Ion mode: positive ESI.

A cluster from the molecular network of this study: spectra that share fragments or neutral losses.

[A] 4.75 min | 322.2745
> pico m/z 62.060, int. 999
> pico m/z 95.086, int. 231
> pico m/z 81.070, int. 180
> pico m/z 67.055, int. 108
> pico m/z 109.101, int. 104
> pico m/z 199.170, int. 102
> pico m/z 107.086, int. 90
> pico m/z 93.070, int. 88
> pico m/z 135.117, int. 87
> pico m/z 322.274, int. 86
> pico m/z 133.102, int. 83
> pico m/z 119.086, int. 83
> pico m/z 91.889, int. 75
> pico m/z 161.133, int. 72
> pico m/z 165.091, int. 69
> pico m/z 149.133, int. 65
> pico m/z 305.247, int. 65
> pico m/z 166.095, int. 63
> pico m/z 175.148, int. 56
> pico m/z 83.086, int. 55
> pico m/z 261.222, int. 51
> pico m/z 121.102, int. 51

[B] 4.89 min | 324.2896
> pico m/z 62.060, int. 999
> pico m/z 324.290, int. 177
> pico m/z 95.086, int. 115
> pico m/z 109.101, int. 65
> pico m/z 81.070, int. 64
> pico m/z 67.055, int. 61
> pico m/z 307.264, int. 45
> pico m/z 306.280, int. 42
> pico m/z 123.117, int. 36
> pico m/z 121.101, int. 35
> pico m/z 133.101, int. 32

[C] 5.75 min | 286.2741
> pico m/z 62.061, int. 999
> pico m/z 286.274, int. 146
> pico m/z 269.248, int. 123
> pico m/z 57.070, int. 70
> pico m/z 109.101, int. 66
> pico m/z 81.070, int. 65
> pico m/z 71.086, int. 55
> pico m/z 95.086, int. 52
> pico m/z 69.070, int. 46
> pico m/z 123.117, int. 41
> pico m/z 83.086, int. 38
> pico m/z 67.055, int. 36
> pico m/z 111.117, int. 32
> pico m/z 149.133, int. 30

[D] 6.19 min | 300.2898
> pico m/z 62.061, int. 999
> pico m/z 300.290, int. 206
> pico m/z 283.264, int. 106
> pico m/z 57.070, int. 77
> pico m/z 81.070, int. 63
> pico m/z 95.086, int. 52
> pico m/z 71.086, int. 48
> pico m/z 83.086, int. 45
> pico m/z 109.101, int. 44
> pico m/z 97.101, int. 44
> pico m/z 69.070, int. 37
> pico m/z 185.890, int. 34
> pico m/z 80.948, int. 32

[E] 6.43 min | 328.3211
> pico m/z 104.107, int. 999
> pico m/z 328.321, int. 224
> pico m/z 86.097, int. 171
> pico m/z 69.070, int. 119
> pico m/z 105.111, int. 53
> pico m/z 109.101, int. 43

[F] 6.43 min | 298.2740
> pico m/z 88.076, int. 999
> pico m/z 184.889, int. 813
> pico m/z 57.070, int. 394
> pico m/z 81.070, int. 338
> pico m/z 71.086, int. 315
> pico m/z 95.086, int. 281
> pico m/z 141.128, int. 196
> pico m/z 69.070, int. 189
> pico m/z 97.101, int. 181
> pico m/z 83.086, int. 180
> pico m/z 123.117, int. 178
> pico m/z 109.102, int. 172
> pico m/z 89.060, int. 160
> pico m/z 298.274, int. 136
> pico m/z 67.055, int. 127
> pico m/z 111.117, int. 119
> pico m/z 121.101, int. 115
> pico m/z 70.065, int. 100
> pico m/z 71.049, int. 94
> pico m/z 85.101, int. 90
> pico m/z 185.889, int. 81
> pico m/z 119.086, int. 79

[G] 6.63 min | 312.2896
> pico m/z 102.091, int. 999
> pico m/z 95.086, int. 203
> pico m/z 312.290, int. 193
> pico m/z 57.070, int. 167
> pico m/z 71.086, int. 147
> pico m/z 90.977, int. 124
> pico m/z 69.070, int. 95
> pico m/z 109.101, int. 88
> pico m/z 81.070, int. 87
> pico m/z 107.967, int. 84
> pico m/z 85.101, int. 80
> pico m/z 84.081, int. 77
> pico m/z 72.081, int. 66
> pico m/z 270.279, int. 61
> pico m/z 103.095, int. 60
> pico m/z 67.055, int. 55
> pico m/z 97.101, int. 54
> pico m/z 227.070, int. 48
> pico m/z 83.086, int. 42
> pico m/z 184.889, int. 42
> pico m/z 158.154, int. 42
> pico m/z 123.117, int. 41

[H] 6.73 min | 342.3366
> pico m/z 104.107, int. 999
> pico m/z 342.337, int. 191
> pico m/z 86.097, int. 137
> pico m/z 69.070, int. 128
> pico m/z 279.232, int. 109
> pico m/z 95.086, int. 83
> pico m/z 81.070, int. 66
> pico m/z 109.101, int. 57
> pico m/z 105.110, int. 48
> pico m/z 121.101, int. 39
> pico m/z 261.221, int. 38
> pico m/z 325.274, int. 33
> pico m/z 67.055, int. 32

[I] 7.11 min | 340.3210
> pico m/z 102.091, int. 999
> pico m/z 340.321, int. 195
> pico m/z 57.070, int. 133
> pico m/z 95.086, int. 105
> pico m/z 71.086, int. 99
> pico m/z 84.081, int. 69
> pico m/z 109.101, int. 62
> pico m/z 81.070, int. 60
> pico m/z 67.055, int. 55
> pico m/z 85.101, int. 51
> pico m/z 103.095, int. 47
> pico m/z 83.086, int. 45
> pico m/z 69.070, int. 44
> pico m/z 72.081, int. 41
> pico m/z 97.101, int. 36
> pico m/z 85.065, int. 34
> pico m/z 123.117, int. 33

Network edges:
B = C +C3H2 (38.015)
B = D +C2 (24.000)
E = C +C3H6 (42.047)
A = C +C3 (36.000)
I = D +C3H4 (40.031)
H = D +C3H6 (42.047)
I = G +C2H4 (28.031)
G = F +CH2 (14.016)

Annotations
B: Lipid NAE 18:2 (C20H37NO2, [M+H]+); chains and positions are not fixed.
C: Assigned ions: 269.248 C17H33O2+, 109.101 C8H13+, 62.061 C2H8NO+, 57.070 C4H9+. NAE 15:0, C17H35NO2, [M+H]+; N-acylethanolamine by its class-specific fragments. The spectrum gives chain length, not branching or attachment site.
D: Palmitoylethanolamide, C18H37NO2, [M+H]+, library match (level 2). SMILES CCCCCCCCCCCCCCCC(=O)NCCO In shorthand, NAE 16:0. Branching and double-bond position are not determined by this spectrum.
E: Peaks explained: 104.107 C5H14NO+, 69.070 C5H9+. Level 3: related to the [M+H]+ ion of Pentadecanoyl Ethanolamide, CCCCCCCCCCCCCCC(=O)NCCO, with +C3H6 (+42.0470 Da). (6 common, 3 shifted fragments) Ion C20H42NO2+, neutral C20H41NO2. Probably C3H6 more (longer chain); the site is not known. The link is tentative.
A: Peaks explained: 95.086 C7H11+, 81.070 C6H9+, 67.055 C5H7+, 62.060 C2H8NO+. Fragments are those of a N-acylethanolamine. Mass fits NAE 18:3, C20H35NO2, as [M+H]+.
I: Ion formula C21H42NO2+; adduct and structure open.
H: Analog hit: Palmitoylethanolamide | CCCCCCCCCCCCCCCC(=O)NCCO | [M+H]+ | delta +42.0470 | +C3H6. 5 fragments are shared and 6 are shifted. Likely C21H43NO2, observed as [M+H]+. Treat the relationship as a lead only.
G: Peaks explained: 102.091 C5H12NO+, 95.086 C7H11+, 57.070 C4H9+. Ion formula C19H38NO2+; adduct and structure open.
F: Ion formula C18H36NO2+; adduct and structure open.
